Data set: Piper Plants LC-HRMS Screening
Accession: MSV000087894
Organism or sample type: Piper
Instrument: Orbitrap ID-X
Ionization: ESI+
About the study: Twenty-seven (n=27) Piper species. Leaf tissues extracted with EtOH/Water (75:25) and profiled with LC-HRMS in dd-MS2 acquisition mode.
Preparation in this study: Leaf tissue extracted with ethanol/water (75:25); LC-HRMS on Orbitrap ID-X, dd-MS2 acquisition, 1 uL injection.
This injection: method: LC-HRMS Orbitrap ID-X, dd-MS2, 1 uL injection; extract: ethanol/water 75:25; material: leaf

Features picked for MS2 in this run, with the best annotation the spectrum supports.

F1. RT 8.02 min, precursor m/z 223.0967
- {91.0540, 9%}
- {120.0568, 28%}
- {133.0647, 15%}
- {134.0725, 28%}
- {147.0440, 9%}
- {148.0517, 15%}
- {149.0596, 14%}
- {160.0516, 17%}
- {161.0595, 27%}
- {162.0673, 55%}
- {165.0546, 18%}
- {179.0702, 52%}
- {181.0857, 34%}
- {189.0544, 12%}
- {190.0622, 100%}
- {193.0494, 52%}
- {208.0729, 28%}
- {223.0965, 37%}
The ion is C12H15O4+. Class: Indanes. Estimated probability 1.00.
Peaks:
  223.0965 precursor
  208.0729 C11H12O4+•
  193.0494 C10H9O4+ (loss of C2H6)
  190.0622 C11H10O3+•
  189.0544 C11H9O3+ (loss of CH6O)
  181.0857 C10H13O3+ (loss of C2H2O)
  179.0702 C10H11O3+ (loss of C2H4O)
  165.0546 C9H9O3+ (loss of C3H6O)
  162.0673 C10H10O2+•
  161.0595 C10H9O2+ (loss of C2H6O2)
  160.0516 C10H8O2+•
  149.0596 C9H9O2+ (loss of C3H6O2)
  148.0517 C9H8O2+•
  147.0440 C9H7O2+ (loss of C3H8O2)
  134.0725 C9H10O+•
  133.0647 C9H9O+ (loss of C3H6O3)
  120.0568 C8H8O+•
  91.0540 C7H7+ (loss of C5H8O4)

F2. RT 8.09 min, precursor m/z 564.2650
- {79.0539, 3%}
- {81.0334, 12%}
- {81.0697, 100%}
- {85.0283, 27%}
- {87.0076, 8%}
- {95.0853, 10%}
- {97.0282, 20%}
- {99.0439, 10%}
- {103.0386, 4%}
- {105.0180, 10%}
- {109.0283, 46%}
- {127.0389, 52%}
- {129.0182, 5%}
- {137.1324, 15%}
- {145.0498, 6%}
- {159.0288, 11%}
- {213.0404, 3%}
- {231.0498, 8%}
C25H42NO13+; most likely C25H38O13 as [M+NH4]+. No structure assigned. Estimated probability 0.99.
Peaks:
  231.0498 C9H11O7+
  159.0288 C6H7O5+
  145.0498 C6H9O4+
  137.1324 C10H17+
  129.0182 C5H5O4+
  127.0389 C6H7O3+
  109.0283 C6H5O2+
  105.0180 C3H5O4+
  103.0386 C4H7O3+
  99.0439 C5H7O2+
  97.0282 C5H5O2+
  95.0853 C7H11+
  87.0076 C3H3O3+
  85.0283 C4H5O2+
  81.0697 C6H9+
  81.0334 C5H5O+

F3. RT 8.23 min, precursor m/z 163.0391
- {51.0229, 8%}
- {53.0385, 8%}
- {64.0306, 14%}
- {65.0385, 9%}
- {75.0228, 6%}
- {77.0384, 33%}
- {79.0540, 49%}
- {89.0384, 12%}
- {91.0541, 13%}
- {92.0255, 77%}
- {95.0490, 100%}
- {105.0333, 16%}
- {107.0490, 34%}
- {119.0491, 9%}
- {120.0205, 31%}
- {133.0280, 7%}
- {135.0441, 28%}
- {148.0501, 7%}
The ion is C9H7O3+. Estimated probability 1.00.
Peaks:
  135.0441 C8H7O2+ (loss of CO)
  133.0280 C8H5O2+ (loss of CH2O)
  120.0205 C7H4O2+•
  119.0491 C8H7O+ (loss of CO2)
  107.0490 C7H7O+ (loss of C2O2)
  105.0333 C7H5O+ (loss of C2H2O2)
  92.0255 C6H4O+•
  91.0541 C7H7+ (loss of C2O3)
  89.0384 C7H5+ (loss of C2H2O3)
  79.0540 C6H7+ (loss of C3O3)
  77.0384 C6H5+ (loss of C3H2O3)
  65.0385 C5H5+ (loss of C4H2O3)
  64.0306 C5H4+•
  51.0229 C4H3+ (loss of C5H4O3)

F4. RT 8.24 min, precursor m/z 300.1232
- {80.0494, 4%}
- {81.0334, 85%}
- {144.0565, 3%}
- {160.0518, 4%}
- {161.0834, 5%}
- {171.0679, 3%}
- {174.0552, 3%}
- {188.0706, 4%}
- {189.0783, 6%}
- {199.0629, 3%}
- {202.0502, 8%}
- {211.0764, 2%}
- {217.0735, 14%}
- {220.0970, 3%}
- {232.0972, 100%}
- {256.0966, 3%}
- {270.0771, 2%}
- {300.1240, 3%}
C17H18NO4+; most likely C17H17NO4 as [M+H]+. No structure assigned. Estimated probability 0.95.
Peaks:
  300.1240 precursor
  232.0972 C13H14NO3+ (loss of C4H4O)
  217.0735 C12H11NO3+•
  202.0502 C11H8NO3+ (loss of C6H10O)
  188.0706 C11H10NO2+ (loss of C6H8O2)
  81.0334 C5H5O+

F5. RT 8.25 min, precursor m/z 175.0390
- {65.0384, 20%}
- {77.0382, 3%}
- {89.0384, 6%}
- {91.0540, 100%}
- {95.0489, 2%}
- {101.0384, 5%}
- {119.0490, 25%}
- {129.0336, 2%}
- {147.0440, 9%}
The ion is C10H7O3+. Possibly formed in the source. Estimated probability 1.00.
Peaks:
  147.0440 C9H7O2+ (loss of CO)
  119.0490 C8H7O+ (loss of C2O2)
  101.0384 C8H5+ (loss of C2H2O3)
  91.0540 C7H7+ (loss of C3O3)
  89.0384 C7H5+ (loss of C3H2O3)

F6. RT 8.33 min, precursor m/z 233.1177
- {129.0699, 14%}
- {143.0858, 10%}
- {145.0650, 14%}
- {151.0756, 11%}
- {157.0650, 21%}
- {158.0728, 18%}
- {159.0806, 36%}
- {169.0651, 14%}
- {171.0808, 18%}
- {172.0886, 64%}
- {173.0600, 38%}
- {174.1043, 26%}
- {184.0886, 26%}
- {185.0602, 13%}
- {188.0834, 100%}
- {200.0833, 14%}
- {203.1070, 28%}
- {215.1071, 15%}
The ion is C14H17O3+. Estimated probability 1.00.
Peaks:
  215.1071 C14H15O2+ (loss of H2O)
  203.1070 C13H15O2+ (loss of CH2O)
  200.0833 C13H12O2+•
  188.0834 C12H12O2+•
  185.0602 C12H9O2+ (loss of C2H8O)
  184.0886 C13H12O+•
  174.1043 C12H14O+•
  173.0600 C11H9O2+ (loss of C3H8O)
  172.0886 C12H12O+•
  171.0808 C12H11O+ (loss of C2H6O2)
  169.0651 C12H9O+ (loss of C2H8O2)
  159.0806 C11H11O+ (loss of C3H6O2)
  158.0728 C11H10O+•
  157.0650 C11H9O+ (loss of C3H8O2)
  151.0756 C9H11O2+ (loss of C5H6O)
  145.0650 C10H9O+ (loss of C4H8O2)
  143.0858 C11H11+ (loss of C3H6O3)
  129.0699 C10H9+ (loss of C4H8O3)

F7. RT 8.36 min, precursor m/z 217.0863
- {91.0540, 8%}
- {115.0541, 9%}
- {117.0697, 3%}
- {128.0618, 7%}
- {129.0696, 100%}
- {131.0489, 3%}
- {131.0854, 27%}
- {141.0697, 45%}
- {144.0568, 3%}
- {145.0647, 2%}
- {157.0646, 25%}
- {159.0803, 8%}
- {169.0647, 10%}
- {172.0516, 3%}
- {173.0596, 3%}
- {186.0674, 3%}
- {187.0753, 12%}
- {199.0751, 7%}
The ion is C13H13O3+. Estimated probability 1.00.
Chance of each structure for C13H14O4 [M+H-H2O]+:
  OCC1C(CO)C2c3cc4c(cc3C12)OCO4 10%
  C=C1COCC1C(O)c1ccc2c(c1)OCO2 7%
  C=C1COC(c2ccc3c(c2)OCO3)C1CO 6%
  OC1c2cc3c(cc2CC2COCC21)OCO3 (in silico) 4%
  something else 73%
Peaks:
  199.0751 C13H11O2+ (loss of H2O)
  187.0753 C12H11O2+ (loss of CH2O)
  169.0647 C12H9O+ (loss of CH4O2)
  159.0803 C11H11O+ (loss of C2H2O2)
  157.0646 C11H9O+ (loss of C2H4O2)
  141.0697 C11H9+ (loss of C2H4O3)
  131.0854 C10H11+ (loss of C3H2O3)
  129.0696 C10H9+ (loss of C3H4O3)
  115.0541 C9H7+ (loss of C4H6O3)
  91.0540 C7H7+ (loss of C6H6O3)

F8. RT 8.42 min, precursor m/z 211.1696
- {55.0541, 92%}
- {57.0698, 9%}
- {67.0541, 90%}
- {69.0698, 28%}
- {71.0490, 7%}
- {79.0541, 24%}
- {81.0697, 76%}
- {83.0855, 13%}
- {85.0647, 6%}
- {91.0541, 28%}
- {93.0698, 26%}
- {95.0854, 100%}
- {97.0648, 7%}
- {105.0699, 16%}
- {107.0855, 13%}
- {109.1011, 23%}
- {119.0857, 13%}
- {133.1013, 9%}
The ion is C13H23O2+. Estimated probability 1.00.
Peaks:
  133.1013 C10H13+ (loss of C3H10O2)
  109.1011 C8H13+ (loss of C5H10O2)
  107.0855 C8H11+ (loss of C5H12O2)
  105.0699 C8H9+ (loss of C5H14O2)
  97.0648 C6H9O+ (loss of C7H14O)
  95.0854 C7H11+ (loss of C6H12O2)
  93.0698 C7H9+ (loss of C6H14O2)
  91.0541 C7H7+ (loss of C6H16O2)
  85.0647 C5H9O+ (loss of C8H14O)
  83.0855 C6H11+ (loss of C7H12O2)
  81.0697 C6H9+ (loss of C7H14O2)
  79.0541 C6H7+ (loss of C7H16O2)
  71.0490 C4H7O+ (loss of C9H16O)
  69.0698 C5H9+ (loss of C8H14O2)
  67.0541 C5H7+ (loss of C8H16O2)
  57.0698 C4H9+ (loss of C9H14O2)
  55.0541 C4H7+ (loss of C9H16O2)

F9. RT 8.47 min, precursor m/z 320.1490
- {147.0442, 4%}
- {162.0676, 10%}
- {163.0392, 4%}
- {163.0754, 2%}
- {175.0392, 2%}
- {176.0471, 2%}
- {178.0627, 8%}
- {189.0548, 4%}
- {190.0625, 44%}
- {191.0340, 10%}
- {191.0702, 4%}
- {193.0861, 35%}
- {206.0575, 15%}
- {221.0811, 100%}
Neutral formula C17H21NO5 ([M+H]+); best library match Dihydropiplartine, SMILES COc1cc(C=CC(=O)N2CCCCC2=O)cc(OC)c1OC.
Peaks:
  221.0811 C12H13O4+ (loss of C5H9NO)
  206.0575 C11H10O4+•
  193.0861 C11H13O3+ (loss of C6H9NO2)
  190.0625 C11H10O3+•
  189.0548 C11H9O3+ (loss of C6H13NO2)
  175.0392 C10H7O3+ (loss of C7H15NO2)
  163.0392 C9H7O3+ caffeoyl acylium
  162.0676 C10H10O2+•
  147.0442 C9H7O2+ coumaroyl acylium

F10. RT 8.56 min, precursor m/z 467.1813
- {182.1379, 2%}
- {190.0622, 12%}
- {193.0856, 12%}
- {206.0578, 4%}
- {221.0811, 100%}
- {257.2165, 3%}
The ion is C25H27N2O7+. Estimated probability 0.97.
Peaks:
  221.0811 C12H13O4+
  193.0856 C11H13O3+
  190.0622 C11H10O3+•

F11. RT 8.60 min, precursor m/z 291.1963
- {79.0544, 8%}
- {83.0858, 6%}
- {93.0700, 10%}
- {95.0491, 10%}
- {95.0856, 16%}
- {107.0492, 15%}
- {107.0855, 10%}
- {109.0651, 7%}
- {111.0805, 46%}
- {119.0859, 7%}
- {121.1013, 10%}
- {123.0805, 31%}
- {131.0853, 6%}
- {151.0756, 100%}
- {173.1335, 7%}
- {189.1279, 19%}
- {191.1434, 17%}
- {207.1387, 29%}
The ion is C18H27O3+. Estimated probability 0.97.
Peaks:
  191.1434 C13H19O+ (loss of C5H8O2)
  189.1279 C13H17O+ (loss of C5H10O2)
  151.0756 C9H11O2+ (loss of C9H16O)
  131.0853 C10H11+ (loss of C8H16O3)
  123.0805 C8H11O+ (loss of C10H16O2)
  121.1013 C9H13+ (loss of C9H14O3)
  119.0859 C9H11+ (loss of C9H16O3)
  111.0805 C7H11O+ (loss of C11H16O2)
  109.0651 C7H9O+ (loss of C11H18O2)
  107.0855 C8H11+ (loss of C10H16O3)
  107.0492 C7H7O+ (loss of C11H20O2)
  95.0856 C7H11+ (loss of C11H16O3)
  95.0491 C6H7O+ (loss of C12H20O2)
  93.0700 C7H9+ (loss of C11H18O3)
  83.0858 C6H11+
  79.0544 C6H7+

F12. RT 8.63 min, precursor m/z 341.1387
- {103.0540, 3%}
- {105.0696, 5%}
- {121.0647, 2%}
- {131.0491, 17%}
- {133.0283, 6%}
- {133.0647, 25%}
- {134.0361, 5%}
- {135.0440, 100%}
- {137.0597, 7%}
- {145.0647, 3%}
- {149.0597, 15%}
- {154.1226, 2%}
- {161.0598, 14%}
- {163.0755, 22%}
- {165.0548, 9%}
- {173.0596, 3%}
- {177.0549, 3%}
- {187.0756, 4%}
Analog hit: Knemolic acid B | O=C(O)c1c(O)cccc1CCCCCCc1ccc2c(c1)OCO2 | [M+H-H2O]+ | delta +15.9949 | +O. That gives C20H21O5+. Reads as an extra oxygen (hydroxylated or oxidized form). The scaffold is a hypothesis.
Peaks:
  187.0756 C12H11O2+ (loss of C8H10O3)
  177.0549 C10H9O3+ (loss of C10H12O2)
  173.0596 C11H9O2+ (loss of C9H12O3)
  165.0548 C9H9O3+ (loss of C11H12O2)
  163.0755 C10H11O2+ (loss of C10H10O3)
  161.0598 C10H9O2+ (loss of C10H12O3)
  149.0597 C9H9O2+ (loss of C11H12O3)
  145.0647 C10H9O+ (loss of C10H12O4)
  137.0597 C8H9O2+
  135.0440 C8H7O2+
  133.0647 C9H9O+
  131.0491 C9H7O+
  121.0647 C8H9O+
  105.0696 C8H9+
  103.0540 C8H7+

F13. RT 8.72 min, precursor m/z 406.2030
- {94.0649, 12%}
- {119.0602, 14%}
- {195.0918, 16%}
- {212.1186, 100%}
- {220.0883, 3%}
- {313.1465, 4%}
The ion is C26H24N5+. Class: Benzene and substituted derivatives. Estimated probability 0.98.
Peaks:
  212.1186 C13H14N3+ (loss of C13H10N2)
  195.0918 C13H11N2+
  119.0602 C7H7N2+
  94.0649 C6H8N+

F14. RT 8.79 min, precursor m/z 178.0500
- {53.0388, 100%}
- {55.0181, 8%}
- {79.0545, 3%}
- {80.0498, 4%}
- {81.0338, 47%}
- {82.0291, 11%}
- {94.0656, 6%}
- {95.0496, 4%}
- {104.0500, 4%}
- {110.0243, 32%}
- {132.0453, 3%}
The ion is C9H8NO3+. Estimated probability 1.00.
Peaks:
  110.0243 C5H4NO2+ (loss of C4H4O)
  104.0500 C7H6N+ (loss of C2H2O3)
  95.0496 C6H7O+ (loss of C3HNO2)
  94.0656 C6H8N+ (loss of C3O3)
  82.0291 C4H4NO+ (loss of C5H4O2)
  81.0338 C5H5O+ (loss of C4H3NO2)
  55.0181 C3H3O+ (loss of C6H5NO2)
  53.0388 C4H5+ (loss of C5H3NO3)

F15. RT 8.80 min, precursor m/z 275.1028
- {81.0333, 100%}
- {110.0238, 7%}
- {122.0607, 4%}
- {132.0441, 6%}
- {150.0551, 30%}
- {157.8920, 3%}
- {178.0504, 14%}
C14H15N2O4+; most likely C14H14N2O4 as [M+H]+. No structure assigned. Estimated probability 0.90.
Peaks:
  178.0504 C9H8NO3+ (loss of C5H7NO)
  150.0551 C8H8NO2+ (loss of C6H7NO2)
  132.0441 C8H6NO+ (loss of C6H9NO3)
  110.0238 C5H4NO2+ (loss of C9H11NO2)
  81.0333 C5H5O+ (loss of C9H10N2O3)

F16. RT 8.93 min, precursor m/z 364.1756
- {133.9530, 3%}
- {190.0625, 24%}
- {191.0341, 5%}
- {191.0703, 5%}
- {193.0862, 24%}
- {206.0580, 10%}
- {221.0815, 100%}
The ion is C19H26NO6+. Estimated probability 0.99.
Peaks:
  221.0815 C12H13O4+ (loss of C7H13NO2)
  193.0862 C11H13O3+ (loss of C8H13NO3)
  191.0703 C11H11O3+ (loss of C8H15NO3)
  191.0341 C10H7O4+ (loss of C9H19NO2)
  190.0625 C11H10O3+•

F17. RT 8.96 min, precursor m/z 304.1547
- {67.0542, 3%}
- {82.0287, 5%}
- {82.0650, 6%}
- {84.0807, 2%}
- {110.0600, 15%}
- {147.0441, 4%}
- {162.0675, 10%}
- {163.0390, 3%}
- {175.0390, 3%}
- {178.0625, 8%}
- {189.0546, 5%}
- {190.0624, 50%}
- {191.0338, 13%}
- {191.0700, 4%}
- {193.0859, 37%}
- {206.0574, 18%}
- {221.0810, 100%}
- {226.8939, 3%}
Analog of Cinoctramide (COc1cc(C=CC(=O)N2CCCCCCC2)cc(OC)c1OC); mass difference -30.0470, -C2H6. So [M+H]+ of C17H21NO4. The formula is firmer than the structure.
Peaks:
  221.0810 C12H13O4+ (loss of C5H9N)
  206.0574 C11H10O4+•
  193.0859 C11H13O3+ (loss of C6H9NO)
  191.0700 C11H11O3+ (loss of C6H11NO)
  191.0338 C10H7O4+ (loss of C7H15N)
  190.0624 C11H10O3+•
  189.0546 C11H9O3+ (loss of C6H13NO)
  175.0390 C10H7O3+ (loss of C7H15NO)
  163.0390 C9H7O3+ (loss of C8H15NO)
  147.0441 C9H7O2+ (loss of C8H15NO2)
  110.0600 C6H8NO+ (loss of C11H14O3)
  84.0807 C5H10N+
  82.0650 C5H8N+

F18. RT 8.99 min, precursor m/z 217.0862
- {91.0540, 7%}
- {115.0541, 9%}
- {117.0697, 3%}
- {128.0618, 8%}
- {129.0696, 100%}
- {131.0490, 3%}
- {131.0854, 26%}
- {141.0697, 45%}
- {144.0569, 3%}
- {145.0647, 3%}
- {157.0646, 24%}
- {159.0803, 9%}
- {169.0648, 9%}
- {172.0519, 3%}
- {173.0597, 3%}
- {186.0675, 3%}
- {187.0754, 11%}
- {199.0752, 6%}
The ion is C13H13O3+. Estimated probability 1.00.
Peaks:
  199.0752 C13H11O2+ (loss of H2O)
  187.0754 C12H11O2+ (loss of CH2O)
  169.0648 C12H9O+ (loss of CH4O2)
  159.0803 C11H11O+ (loss of C2H2O2)
  157.0646 C11H9O+ (loss of C2H4O2)
  141.0697 C11H9+ (loss of C2H4O3)
  131.0854 C10H11+ (loss of C3H2O3)
  129.0696 C10H9+ (loss of C3H4O3)
  115.0541 C9H7+ (loss of C4H6O3)
  91.0540 C7H7+ (loss of C6H6O3)

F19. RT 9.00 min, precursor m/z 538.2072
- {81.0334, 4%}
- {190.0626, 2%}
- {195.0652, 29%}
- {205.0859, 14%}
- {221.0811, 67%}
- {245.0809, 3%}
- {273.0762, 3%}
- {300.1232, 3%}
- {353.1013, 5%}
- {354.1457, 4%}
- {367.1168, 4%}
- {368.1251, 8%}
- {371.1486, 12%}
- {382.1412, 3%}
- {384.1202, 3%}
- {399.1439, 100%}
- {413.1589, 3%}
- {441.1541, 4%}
The ion is C29H32NO9+. Estimated probability 0.90.
Peaks:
  399.1439 C22H23O7+ (loss of C7H9NO2)
  371.1486 C21H23O6+ (loss of C8H9NO3)
  353.1013 C20H17O6+ (loss of C9H15NO3)
  221.0811 C12H13O4+
  205.0859 C12H13O3+
  195.0652 C10H11O4+
  81.0334 C5H5O+

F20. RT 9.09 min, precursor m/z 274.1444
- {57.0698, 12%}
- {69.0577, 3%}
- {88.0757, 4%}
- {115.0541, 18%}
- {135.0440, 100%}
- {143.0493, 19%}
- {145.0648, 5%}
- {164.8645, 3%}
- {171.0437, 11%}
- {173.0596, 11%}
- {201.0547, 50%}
C16H19NO3, seen as [M+H]+. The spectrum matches Piperlonguminine, CC(C)CNC(=O)C=CC=Cc1ccc2c(c1)OCO2 (MSI level 2). Class: Organoheterocyclic compounds / Benzodioxoles.
Peaks:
  201.0547 C12H9O3+ (loss of C4H11N)
  173.0596 C11H9O2+ (loss of C5H11NO)
  171.0437 C11H7O2+ (loss of C5H13NO)
  145.0648 C10H9O+ (loss of C6H11NO2)
  143.0493 C10H7O+ (loss of C6H13NO2)
  135.0440 C8H7O2+ (loss of C8H13NO)
  115.0541 C9H7+ (loss of C7H13NO3)
  57.0698 C4H9+

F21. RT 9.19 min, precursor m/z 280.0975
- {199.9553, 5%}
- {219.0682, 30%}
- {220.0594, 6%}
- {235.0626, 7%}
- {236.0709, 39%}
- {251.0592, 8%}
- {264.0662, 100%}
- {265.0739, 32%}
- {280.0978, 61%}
C17H14NO3+; most likely C17H13NO3 as [M+H]+. No structure assigned. Estimated probability 0.94.
Chance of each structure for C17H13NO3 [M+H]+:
  Aristolactam BII, COc1cc2c3c(cc4ccccc4c3c1OC)N=C2O 22%
  COc1cc2ccnc3c2c(c1OC)-c1cc(O)ccc1-3 7%
  COc1cc2ccnc3c2c(c1OC)-c1c(O)cccc1-3 4%
  something else 67%
Peaks:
  280.0978 precursor
  265.0739 C16H11NO3+•
  264.0662 C16H10NO3+ (loss of CH4)
  236.0709 C15H10NO2+ (loss of C2H4O)
  219.0682 C15H9NO+•

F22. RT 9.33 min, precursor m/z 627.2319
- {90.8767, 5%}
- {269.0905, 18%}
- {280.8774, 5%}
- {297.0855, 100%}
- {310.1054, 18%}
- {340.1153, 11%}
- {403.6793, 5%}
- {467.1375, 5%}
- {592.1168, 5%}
C33H36N2NaO9+; most likely C33H36N2O9 as [M+Na]+. No structure assigned. Estimated probability 0.94.
Chance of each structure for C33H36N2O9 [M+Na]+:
  COc1ccc(C2C(C(=O)N3CCC=CC3=O)C(c3cc(OC)c(OC)c(OC)c3)C2C(=O)N2CCC=CC2=O)cc1OC 25%
  COc1ccc(C2C(C(=O)N3CCC=CC3=O)C(C(=O)N3CCC=CC3=O)C2c2cc(OC)c(OC)c(OC)c2)cc1OC 14%
  something else 61%
Peaks:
  340.1153 C17H19NNaO5+
  310.1054 C16H17NNaO4+
  297.0855 C16H13N2O4+

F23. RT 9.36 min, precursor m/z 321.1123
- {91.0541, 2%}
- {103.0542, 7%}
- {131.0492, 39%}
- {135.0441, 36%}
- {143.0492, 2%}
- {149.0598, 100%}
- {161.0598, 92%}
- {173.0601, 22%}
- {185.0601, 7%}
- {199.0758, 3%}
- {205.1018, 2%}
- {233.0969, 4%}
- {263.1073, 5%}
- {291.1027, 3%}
The ion is C20H17O4+. Estimated probability 0.99.
Peaks:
  263.1073 C18H15O2+ (loss of C2H2O2)
  185.0601 C12H9O2+ (loss of C8H8O2)
  173.0601 C11H9O2+ (loss of C9H8O2)
  161.0598 C10H9O2+ (loss of C10H8O2)
  149.0598 C9H9O2+ (loss of C11H8O2)
  135.0441 C8H7O2+ (loss of C12H10O2)
  131.0492 C9H7O+ (loss of C11H10O3)
  103.0542 C8H7+

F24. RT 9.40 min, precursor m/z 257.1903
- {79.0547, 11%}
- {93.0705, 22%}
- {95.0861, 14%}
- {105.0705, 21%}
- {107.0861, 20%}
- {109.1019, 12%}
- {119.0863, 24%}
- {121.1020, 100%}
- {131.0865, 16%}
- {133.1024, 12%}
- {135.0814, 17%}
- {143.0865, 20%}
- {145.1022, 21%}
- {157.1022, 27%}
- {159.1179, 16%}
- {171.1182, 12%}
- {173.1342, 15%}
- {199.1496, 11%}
The ion is C18H25O+. Another ion of the same compound would help confirm this. Estimated probability 0.94.
Peaks:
  121.1020 C9H13+ (loss of C9H12O)
  119.0863 C9H11+ (loss of C9H14O)
  109.1019 C8H13+ (loss of C10H12O)
  107.0861 C8H11+ (loss of C10H14O)
  105.0705 C8H9+ (loss of C10H16O)
  95.0861 C7H11+ (loss of C11H14O)
  93.0705 C7H9+ (loss of C11H16O)
  79.0547 C6H7+ (loss of C12H18O)

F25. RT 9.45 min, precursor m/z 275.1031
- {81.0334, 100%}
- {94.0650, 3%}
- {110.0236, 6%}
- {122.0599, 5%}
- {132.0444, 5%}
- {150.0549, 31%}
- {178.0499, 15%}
C14H15N2O4+; most likely C14H14N2O4 as [M+H]+. No structure assigned. Estimated probability 0.90.
Peaks:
  178.0499 C9H8NO3+ (loss of C5H7NO)
  150.0549 C8H8NO2+ (loss of C6H7NO2)
  132.0444 C8H6NO+ (loss of C6H9NO3)
  122.0599 C7H8NO+ (loss of C7H7NO3)
  110.0236 C5H4NO2+ (loss of C9H11NO2)
  81.0334 C5H5O+ (loss of C9H10N2O3)

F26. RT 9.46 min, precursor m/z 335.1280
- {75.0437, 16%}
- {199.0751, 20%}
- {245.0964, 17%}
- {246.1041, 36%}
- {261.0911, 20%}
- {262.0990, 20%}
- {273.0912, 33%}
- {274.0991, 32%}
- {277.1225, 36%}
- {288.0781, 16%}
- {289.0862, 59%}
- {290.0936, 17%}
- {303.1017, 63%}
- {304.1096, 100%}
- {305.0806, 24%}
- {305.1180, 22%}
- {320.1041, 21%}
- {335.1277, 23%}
The ion is C21H19O4+. Estimated probability 1.00.
Peaks:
  335.1277 precursor
  320.1041 C20H16O4+•
  305.1180 C20H17O3+ (loss of CH2O)
  305.0806 C19H13O4+ (loss of C2H6)
  304.1096 C20H16O3+•
  303.1017 C20H15O3+ (loss of CH4O)
  290.0936 C19H14O3+•
  289.0862 C19H13O3+ (loss of C2H6O)
  288.0781 C19H12O3+•
  277.1225 C19H17O2+ (loss of C2H2O2)
  274.0991 C19H14O2+•
  273.0912 C19H13O2+ (loss of C2H6O2)
  262.0990 C18H14O2+•
  261.0911 C18H13O2+ (loss of C3H6O2)
  246.1041 C18H14O+•
  245.0964 C18H13O+ (loss of C3H6O3)
  199.0751 C13H11O2+ (loss of C8H8O2)
  75.0437 C3H7O2+

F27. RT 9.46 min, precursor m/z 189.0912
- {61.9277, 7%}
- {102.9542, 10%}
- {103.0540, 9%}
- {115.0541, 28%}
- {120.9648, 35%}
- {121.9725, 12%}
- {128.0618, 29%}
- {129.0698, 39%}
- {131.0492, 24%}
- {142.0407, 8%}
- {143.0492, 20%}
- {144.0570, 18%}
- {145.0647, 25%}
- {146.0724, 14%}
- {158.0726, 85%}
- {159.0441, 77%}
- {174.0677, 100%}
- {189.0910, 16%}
The ion is C12H13O2+. Possibly formed in the source. Estimated probability 1.00.
Peaks:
  189.0910 precursor
  174.0677 C11H10O2+•
  159.0441 C10H7O2+ (loss of C2H6)
  158.0726 C11H10O+•
  146.0724 C10H10O+•
  145.0647 C10H9O+ (loss of C2H4O)
  144.0570 C10H8O+•
  143.0492 C10H7O+ (loss of C2H6O)
  131.0492 C9H7O+ (loss of C3H6O)
  129.0698 C10H9+ (loss of C2H4O2)
  128.0618 C10H8+•
  115.0541 C9H7+ (loss of C3H6O2)
  103.0540 C8H7+ (loss of C4H6O2)

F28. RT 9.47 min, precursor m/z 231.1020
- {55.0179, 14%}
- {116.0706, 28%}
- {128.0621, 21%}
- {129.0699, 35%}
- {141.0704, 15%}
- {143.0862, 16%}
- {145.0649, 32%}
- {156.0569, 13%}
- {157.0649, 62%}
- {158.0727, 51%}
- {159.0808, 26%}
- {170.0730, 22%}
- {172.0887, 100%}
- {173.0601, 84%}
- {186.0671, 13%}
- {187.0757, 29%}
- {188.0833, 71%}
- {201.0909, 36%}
C14H15O3+; most likely C14H14O3 as [M+H]+. No structure assigned. Estimated probability 0.97.
Peaks:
  201.0909 C13H13O2+ (loss of CH2O)
  188.0833 C12H12O2+•
  187.0757 C12H11O2+ (loss of C2H4O)
  186.0671 C12H10O2+•
  173.0601 C11H9O2+ (loss of C3H6O)
  172.0887 C12H12O+•
  170.0730 C12H10O+•
  159.0808 C11H11O+ (loss of C3H4O2)
  158.0727 C11H10O+•
  157.0649 C11H9O+ (loss of C3H6O2)
  156.0569 C11H8O+•
  145.0649 C10H9O+ (loss of C4H6O2)
  143.0862 C11H11+ (loss of C3H4O3)
  141.0704 C11H9+ (loss of C3H6O3)
  129.0699 C10H9+ (loss of C4H6O3)
  128.0621 C10H8+•
  55.0179 C3H3O+ (loss of C11H12O2)

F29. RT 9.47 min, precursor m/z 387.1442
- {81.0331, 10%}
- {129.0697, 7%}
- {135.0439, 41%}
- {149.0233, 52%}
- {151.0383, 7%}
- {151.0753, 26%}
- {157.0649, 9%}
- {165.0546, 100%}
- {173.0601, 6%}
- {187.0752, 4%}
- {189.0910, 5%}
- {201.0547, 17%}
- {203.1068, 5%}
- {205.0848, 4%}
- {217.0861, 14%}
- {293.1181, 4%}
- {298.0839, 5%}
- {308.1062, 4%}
C21H23O7+; most likely C21H22O7 as [M+H]+. No structure assigned. Class: Furanoid lignans. Estimated probability 0.98.
Chance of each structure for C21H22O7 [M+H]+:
  Magnolone, COc1ccc(C(=O)C2COC(c3ccc4c(c3)OCO4)C2CO)cc1OC 21%
  something else 79%
Peaks:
  217.0861 C13H13O3+ (loss of C8H10O4)
  205.0848 C12H13O3+ (loss of C9H10O4)
  203.1068 C13H15O2+ (loss of C8H8O5)
  201.0547 C12H9O3+ (loss of C9H14O4)
  189.0910 C12H13O2+ (loss of C9H10O5)
  173.0601 C11H9O2+
  165.0546 C9H9O3+
  157.0649 C11H9O+
  151.0753 C9H11O2+
  151.0383 C8H7O3+
  149.0233 C8H5O3+
  135.0439 C8H7O2+
  129.0697 C10H9+
  81.0331 C5H5O+
